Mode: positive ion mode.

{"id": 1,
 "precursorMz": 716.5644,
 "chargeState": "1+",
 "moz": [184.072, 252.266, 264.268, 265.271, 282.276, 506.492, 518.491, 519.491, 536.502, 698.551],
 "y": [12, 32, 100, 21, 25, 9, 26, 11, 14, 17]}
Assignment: Level 3: C40H77NO9 | [M+H]+ | HexCer 34:1;O3 or isomer. Retention 12.7 min.
Peaks: 252.266 C17H34N+ | 264.268 C18H34N+ | 282.276 C18H36NO+ | 506.492 C33H64NO2+ | 518.491 C34H64NO2+ (loss of C6H14O7) | 536.502 C34H66NO3+ (loss of C6H12O6)

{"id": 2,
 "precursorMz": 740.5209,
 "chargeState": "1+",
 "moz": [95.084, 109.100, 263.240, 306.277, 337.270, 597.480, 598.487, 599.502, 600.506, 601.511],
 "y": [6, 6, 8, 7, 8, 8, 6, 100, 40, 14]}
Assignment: Lipid: PE 36:4 (C41H74NO8P, [M+H]+). Retention 13.0 min.
Peaks: 95.084 C7H11+ | 109.100 C8H13+ | 306.277 C20H36NO+ | 337.270 C21H37O3+ | 599.502 C39H67O4+ (loss of C2H8NO4P)

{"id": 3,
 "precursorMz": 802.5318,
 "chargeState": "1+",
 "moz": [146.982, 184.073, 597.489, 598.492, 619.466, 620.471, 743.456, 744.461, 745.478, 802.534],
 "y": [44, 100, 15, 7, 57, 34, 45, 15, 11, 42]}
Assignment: Composition C44H78NNaO8P+; not identified further. Class: Glycerophospholipids. Retention 13.0 min.
Peaks: 146.982 C2H5NaO4P+ | 743.456 C41H69NaO8P+ (loss of C3H9N) | 745.478 C41H71NaO8P+ (loss of C3H7N) | 802.534 C44H78NNaO8P+ (precursor)

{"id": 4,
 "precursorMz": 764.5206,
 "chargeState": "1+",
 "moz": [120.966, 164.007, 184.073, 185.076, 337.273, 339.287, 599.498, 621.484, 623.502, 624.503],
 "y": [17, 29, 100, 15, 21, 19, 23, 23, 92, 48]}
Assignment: Composition C43H75NO8P+; not identified further. Retention 13.0 min.
Peaks: 337.273 C21H37O3+ | 339.287 C21H39O3+ | 599.498 C39H67O4+ (loss of C4H8NO4P) | 623.502 C41H67O4+ (loss of C2H8NO4P)

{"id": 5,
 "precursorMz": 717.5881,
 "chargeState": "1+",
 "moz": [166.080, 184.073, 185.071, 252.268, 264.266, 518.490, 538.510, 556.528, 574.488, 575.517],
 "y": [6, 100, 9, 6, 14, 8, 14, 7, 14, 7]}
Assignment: sphingomyelin; SM 35:1;O2; C40H81N2O6P; [M+H]+. Retention 13.0 min.
Peaks: 252.268 C17H34N+ | 518.490 C34H64NO2+ (loss of C6H18NO4P)

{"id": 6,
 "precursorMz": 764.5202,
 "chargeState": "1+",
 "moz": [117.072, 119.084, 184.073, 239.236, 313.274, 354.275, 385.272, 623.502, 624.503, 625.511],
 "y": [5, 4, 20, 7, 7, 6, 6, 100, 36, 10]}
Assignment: Composition C43H75NO8P+; not identified further. Retention 13.1 min.
Peaks: 119.084 C9H11+ | 239.236 C16H31O+ | 313.274 C19H37O3+ | 623.502 C41H67O4+ (loss of C2H8NO4P)

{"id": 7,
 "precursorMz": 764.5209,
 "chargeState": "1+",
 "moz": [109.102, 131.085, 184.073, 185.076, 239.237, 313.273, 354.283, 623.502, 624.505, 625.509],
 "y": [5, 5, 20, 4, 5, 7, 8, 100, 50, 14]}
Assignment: Composition C43H75NO8P+; not identified further. Retention 13.1 min.
Peaks: 109.102 C8H13+ | 131.085 C10H11+ | 239.237 C16H31O+ | 313.273 C19H37O3+ | 623.502 C41H67O4+ (loss of C2H8NO4P)

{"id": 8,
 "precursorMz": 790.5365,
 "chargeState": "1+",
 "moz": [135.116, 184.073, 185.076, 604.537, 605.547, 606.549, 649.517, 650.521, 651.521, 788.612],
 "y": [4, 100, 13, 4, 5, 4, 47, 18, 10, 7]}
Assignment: Composition C45H77NO8P+; not identified further. Retention 13.1 min.
Peaks: 135.116 C10H15+ | 605.547 C39H73O4+ (loss of C6H4NO4P) | 649.517 C43H69O4+ (loss of C2H8NO4P)

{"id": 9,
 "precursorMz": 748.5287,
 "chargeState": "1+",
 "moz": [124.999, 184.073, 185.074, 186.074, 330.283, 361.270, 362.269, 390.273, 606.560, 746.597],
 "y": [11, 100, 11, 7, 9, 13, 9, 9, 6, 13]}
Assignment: Ion formula probably C43H75NO7P+. Retention 13.1 min.
Peaks: 124.999 C2H6O4P+ | 186.074 C8H12NO4+ | 361.270 C23H37O3+ | 362.269 C22H36NO3+ | 390.273 C20H41NO4P+ | 606.560 C42H72NO+ (loss of CH3O6P)

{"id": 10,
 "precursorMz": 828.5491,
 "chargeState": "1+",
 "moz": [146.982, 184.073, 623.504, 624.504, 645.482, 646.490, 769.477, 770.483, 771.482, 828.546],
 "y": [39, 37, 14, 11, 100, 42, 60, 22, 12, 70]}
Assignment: Composition C46H80NNaO8P+; not identified further. Class: Glycerophospholipids. Retention 13.2 min.
Peaks: 146.982 C2H5NaO4P+ | 624.504 C35H72NNaO4P+ | 769.477 C43H71NaO8P+ (loss of C3H9N) | 828.546 C46H80NNaO8P+ (precursor)

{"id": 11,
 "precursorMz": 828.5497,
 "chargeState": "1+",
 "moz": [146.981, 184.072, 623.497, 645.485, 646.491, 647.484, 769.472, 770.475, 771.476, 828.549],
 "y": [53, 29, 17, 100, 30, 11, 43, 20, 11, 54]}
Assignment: Composition C46H80NNaO8P+; not identified further. Retention 13.2 min.
Peaks: 146.981 C2H5NaO4P+ | 769.472 C43H71NaO8P+ (loss of C3H9N) | 828.549 C46H80NNaO8P+ (precursor)

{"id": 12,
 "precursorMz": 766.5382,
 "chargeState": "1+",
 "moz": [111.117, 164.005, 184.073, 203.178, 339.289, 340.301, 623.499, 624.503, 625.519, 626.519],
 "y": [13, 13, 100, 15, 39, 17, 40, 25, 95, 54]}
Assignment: Composition C43H77NO8P+; not identified further. Retention 13.3 min.
Peaks: 111.117 C8H15+ | 203.178 C15H23+ | 339.289 C21H39O3+ | 340.301 C24H38N+ | 625.519 C41H69O4+ (loss of C2H8NO4P)

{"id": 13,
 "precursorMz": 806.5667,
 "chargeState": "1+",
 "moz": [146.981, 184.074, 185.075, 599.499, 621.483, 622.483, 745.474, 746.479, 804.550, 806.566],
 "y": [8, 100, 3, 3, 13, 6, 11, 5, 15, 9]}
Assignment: C46H81NO8P+; most likely C46H80NO8P as [M+H]+. No structure assigned. Retention 13.3 min.

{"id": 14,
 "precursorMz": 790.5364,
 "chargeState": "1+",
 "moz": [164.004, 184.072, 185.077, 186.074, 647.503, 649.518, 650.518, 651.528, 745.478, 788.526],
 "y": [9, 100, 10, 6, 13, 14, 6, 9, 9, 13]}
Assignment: Composition C45H77NO8P+; not identified further. Class: Glycerophospholipids. Retention 13.3 min.
Peaks: 649.518 C43H69O4+ (loss of C2H8NO4P) | 745.478 C43H70O8P+ (loss of C2H7N)

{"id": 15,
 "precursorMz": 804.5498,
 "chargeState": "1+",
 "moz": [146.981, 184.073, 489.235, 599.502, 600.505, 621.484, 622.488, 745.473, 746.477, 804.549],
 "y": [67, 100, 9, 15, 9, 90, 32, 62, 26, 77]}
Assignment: Composition C44H80NNaO8P+; not identified further. Class: Glycerophospholipids. Retention 13.3 min.
Peaks: 146.981 C2H5NaO4P+ | 489.235 C25H39NaO6P+ | 745.473 C41H71NaO8P+ (loss of C3H9N) | 804.549 C44H80NNaO8P+ (precursor)

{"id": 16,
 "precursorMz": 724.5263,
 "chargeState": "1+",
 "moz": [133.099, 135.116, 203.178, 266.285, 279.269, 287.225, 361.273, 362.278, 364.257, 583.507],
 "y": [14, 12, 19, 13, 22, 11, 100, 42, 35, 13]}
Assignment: Composition C41H75NO7P+; not identified further. Retention 13.4 min.
Peaks: 135.116 C10H15+ | 203.178 C15H23+ | 266.285 C18H36N+ | 279.269 C19H35O+ | 287.225 C19H29NO+• | 361.273 C23H37O3+ | 364.257 C22H36O4+• | 583.507 C39H67O3+ (loss of C2H8NO4P)

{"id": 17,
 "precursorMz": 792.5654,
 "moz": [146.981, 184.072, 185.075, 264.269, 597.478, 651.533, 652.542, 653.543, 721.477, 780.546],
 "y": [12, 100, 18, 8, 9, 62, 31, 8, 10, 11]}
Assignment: Not annotated. Retention 13.4 min.

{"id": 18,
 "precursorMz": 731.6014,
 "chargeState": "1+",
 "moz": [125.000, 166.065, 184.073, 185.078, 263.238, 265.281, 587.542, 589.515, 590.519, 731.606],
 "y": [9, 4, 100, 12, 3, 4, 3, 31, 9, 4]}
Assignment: sphingomyelin; SM 36:1;O2; C41H83N2O6P; [M+H]+. Retention 13.5 min.
Peaks: 125.000 C2H6O4P+ | 731.606 C41H84N2O6P+ (precursor)

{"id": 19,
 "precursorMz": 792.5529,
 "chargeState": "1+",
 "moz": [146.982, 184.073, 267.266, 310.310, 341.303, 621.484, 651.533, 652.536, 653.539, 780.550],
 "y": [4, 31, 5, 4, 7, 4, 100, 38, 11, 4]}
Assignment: Composition C45H79NO8P+; not identified further. Class: Glycerophospholipids. Retention 13.5 min.
Peaks: 267.266 C18H35O+ | 341.303 C21H41O3+ | 651.533 C43H71O4+ (loss of C2H8NO4P)

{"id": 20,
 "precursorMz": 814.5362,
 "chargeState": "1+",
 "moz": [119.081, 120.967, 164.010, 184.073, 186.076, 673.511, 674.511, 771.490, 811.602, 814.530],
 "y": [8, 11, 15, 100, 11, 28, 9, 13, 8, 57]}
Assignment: Composition C45H78NNaO8P+; not identified further. Class: Glycerophospholipids. This ion alone may not settle the call. Retention 13.5 min.
Peaks: 120.967 C2H2O4P+ | 771.490 C43H73NaO8P+ (loss of C2H5N) | 814.530 C45H78NNaO8P+ (precursor)

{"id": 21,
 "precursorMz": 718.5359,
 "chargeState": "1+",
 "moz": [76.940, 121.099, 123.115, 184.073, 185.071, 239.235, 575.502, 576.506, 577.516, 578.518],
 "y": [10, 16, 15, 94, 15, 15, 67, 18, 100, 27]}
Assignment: Composition C39H77NO8P+; not identified further. Retention 13.6 min.
Peaks: 239.235 C16H31O+ | 575.502 C37H67O4+ (loss of C2H10NO4P) | 577.516 C37H69O4+ (loss of C2H8NO4P)

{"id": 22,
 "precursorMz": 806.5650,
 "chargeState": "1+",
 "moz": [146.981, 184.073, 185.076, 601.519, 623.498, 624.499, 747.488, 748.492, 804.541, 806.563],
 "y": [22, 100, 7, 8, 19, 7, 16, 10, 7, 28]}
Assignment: C46H81NO8P+; most likely C46H80NO8P as [M+H]+. No structure assigned. Retention 13.6 min.
Peaks: 601.519 C39H69O4+ | 747.488 C43H72O8P+ (loss of C3H9N) | 748.492 C42H71NO8P+ (loss of C4H10) | 806.563 C46H81NO8P+ (precursor)

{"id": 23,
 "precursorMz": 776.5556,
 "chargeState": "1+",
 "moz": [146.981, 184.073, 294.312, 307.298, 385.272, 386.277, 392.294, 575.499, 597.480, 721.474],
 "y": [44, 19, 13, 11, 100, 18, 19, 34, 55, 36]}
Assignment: Composition C45H79NO7P+; not identified further. Retention 13.7 min.
Peaks: 307.298 C21H39O+ | 392.294 C27H38NO+ | 575.499 C37H67O4+

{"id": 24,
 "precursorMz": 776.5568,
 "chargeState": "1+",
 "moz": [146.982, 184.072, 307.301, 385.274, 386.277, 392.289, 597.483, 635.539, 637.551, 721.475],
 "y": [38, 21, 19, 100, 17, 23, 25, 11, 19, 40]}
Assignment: Composition C45H79NO7P+; not identified further. Retention 13.7 min.
Peaks: 385.274 C25H37O3+ | 392.289 C20H43NO4P+ | 635.539 C43H71O3+ (loss of C2H8NO4P) | 637.551 C43H73O3+ (loss of C2H6NO4P)

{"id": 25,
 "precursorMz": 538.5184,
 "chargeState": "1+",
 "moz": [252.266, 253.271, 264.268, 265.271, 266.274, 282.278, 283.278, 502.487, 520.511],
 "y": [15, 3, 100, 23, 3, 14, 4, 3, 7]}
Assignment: Head-group and chain ions give ceramide: Cer 18:1;O2/16:0, C34H67NO3, [M+H]+. Retention 13.8 min.
Peaks: 252.266 C17H34N+ | 264.268 C18H34N+ | 282.278 C18H36NO+ | 520.511 C34H66NO2+ (loss of H2O)

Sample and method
Sample origin: Mus musculus
Instrument: maXis
Study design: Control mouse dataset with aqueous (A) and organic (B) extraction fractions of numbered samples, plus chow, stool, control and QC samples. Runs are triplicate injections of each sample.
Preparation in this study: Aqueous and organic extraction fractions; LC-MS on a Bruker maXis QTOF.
Extract: aqueous
Dataset: Mouse dataset
Repository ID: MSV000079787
